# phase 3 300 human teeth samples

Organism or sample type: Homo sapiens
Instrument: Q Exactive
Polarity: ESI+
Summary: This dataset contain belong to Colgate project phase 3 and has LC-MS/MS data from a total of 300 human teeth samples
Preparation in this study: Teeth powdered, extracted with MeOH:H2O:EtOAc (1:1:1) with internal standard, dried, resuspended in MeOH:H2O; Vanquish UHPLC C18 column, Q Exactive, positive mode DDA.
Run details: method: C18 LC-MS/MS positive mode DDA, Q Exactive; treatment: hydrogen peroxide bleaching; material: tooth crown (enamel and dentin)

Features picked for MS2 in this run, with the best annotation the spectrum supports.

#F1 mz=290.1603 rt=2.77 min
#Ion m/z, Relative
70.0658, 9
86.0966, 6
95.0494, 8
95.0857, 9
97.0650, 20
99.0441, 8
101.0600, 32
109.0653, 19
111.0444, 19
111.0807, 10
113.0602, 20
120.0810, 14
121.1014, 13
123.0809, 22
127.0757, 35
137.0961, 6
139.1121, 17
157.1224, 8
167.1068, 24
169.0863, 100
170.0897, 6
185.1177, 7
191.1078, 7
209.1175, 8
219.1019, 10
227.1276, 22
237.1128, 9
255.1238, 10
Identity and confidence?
Ion formula C13H24NO6+; adduct and structure open.
Peaks: 95.0494 C6H7O+; 95.0857 C7H11+; 97.0650 C6H9O+; 99.0441 C5H7O2+; 101.0600 C5H9O2+; 109.0653 C7H9O+; 111.0444 C6H7O2+; 111.0807 C7H11O+; 113.0602 C6H9O2+; 121.1014 C9H13+; 123.0809 C8H11O+; 127.0757 C7H11O2+; 137.0961 C9H13O+; 139.1121 C9H15O+; 157.1224 C9H17O2+; 167.1068 C10H15O2+; 169.0863 C9H13O3+; 185.1177 C10H17O3+; 191.1078 C12H15O2+ (CH9NO4 lost); 209.1175 C12H17O3+ (CH7NO3 lost); 219.1019 C13H15O3+ (H9NO3 lost); 227.1276 C12H19O4+ (CH5NO2 lost); 237.1128 C13H17O4+ (2 H2O + NH3 lost); 255.1238 C13H19O5+ (H2O + NH3 lost)

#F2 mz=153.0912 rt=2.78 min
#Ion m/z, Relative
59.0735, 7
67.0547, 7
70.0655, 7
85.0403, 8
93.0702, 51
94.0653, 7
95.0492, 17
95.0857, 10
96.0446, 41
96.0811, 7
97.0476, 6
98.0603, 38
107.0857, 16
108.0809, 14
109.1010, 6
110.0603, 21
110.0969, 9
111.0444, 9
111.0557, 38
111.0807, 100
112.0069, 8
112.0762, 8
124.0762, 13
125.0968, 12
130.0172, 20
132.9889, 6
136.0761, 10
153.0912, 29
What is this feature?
Ion formula C9H13O2+; adduct and structure open.
Peaks: 67.0547 C5H7+ (C4H6O2 lost); 93.0702 C7H9+ (C2H4O2 lost); 95.0492 C6H7O+ (C3H6O lost); 95.0857 C7H11+ (C2H2O2 lost); 107.0857 C8H11+ (CH2O2 lost); 109.1010 C8H13+ (CO2 lost); 111.0444 C6H7O2+ (C3H6 lost); 111.0807 C7H11O+ (C2H2O lost); 125.0968 C8H13O+ (CO lost); 153.0912 C9H13O2+ precursor

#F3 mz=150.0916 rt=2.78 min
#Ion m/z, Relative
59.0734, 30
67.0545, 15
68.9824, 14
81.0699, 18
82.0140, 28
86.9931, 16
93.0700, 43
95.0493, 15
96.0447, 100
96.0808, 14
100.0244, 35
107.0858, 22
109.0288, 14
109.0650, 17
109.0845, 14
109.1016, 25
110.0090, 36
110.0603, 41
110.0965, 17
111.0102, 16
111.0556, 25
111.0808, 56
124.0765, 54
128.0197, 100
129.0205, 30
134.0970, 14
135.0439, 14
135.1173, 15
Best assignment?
Ion formula C9H12NO+; adduct and structure open.
Peaks: 67.0545 C5H7+ (C4H5NO lost); 81.0699 C6H9+ (C3H3NO lost); 93.0700 C7H9+ (C2H3NO lost); 95.0493 C6H7O+ (C3H5N lost); 96.0447 C5H6NO+ (C4H6 lost); 96.0808 C6H10N+ (C3H2O lost); 107.0858 C8H11+ (HNCO lost); 109.0650 C7H9O+ (C2H3N lost); 110.0603 C6H8NO+ (C3H4 lost); 111.0808 C7H11O+ (C2HN lost); 124.0765 C7H10NO+ (C2H2 lost)

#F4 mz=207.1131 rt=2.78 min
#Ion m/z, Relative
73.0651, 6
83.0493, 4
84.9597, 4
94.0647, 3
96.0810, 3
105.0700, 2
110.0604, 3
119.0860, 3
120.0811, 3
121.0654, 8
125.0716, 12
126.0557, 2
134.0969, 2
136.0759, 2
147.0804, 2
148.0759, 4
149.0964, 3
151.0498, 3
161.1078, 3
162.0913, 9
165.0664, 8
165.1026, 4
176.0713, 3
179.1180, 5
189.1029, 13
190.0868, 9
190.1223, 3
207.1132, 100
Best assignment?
Ion C11H15N2O2+, likely [M+H]+ of C11H14N2O2; structure open.
Peaks: 73.0651 C4H9O+; 83.0493 C5H7O+; 94.0647 C6H8N+; 96.0810 C6H10N+; 105.0700 C8H9+; 110.0604 C6H8NO+ (C5H7NO lost); 119.0860 C9H11+ (C2H4N2O2 lost); 120.0811 C8H10N+ (C3H5NO2 lost); 121.0654 C8H9O+ (C3H6N2O lost); 125.0716 C6H9N2O+ (C5H6O lost); 126.0557 C6H8NO2+ (C5H7N lost); 134.0969 C9H12N+ (C2H3NO2 lost); 136.0759 C8H10NO+ (C3H5NO lost); 147.0804 C10H11O+ (CH4N2O lost); 148.0759 C9H10NO+ (C2H5NO lost); 149.0964 C10H13O+ (CH2N2O lost); 151.0498 C7H7N2O2+ (C4H8 lost); 161.1078 C10H13N2+ (CH2O2 lost); 162.0913 C10H12NO+ (CH3NO lost); 165.0664 C8H9N2O2+ (C3H6 lost); 165.1026 C9H13N2O+ (C2H2O lost); 176.0713 C10H10NO2+ (CH5N lost); 179.1180 C10H15N2O+ (CO lost); 189.1029 C11H13N2O+ (H2O lost); 190.0868 C11H12NO2+ (NH3 lost); 207.1132 C11H15N2O2+ precursor

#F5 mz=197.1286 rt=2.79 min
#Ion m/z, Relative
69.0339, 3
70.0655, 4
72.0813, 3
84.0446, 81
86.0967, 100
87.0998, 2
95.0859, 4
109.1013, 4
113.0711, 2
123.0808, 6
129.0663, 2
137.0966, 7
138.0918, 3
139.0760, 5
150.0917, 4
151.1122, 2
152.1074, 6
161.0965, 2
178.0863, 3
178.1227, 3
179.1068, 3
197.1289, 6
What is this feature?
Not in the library, but it fragments like a known compound (C=CC=CC(=O)NCCCCCN) offset by +13.9793 = +O -H2. That gives C10H16N2O2 ([M+H]+). The link is tentative.
Peaks: 84.0446 C4H6NO+; 86.0967 C5H12N+; 113.0711 C5H9N2O+ (C5H8O lost); 138.0918 C8H12NO+ (C2H5NO lost); 152.1074 C9H14NO+ (CH3NO lost); 197.1289 C10H17N2O2+ precursor
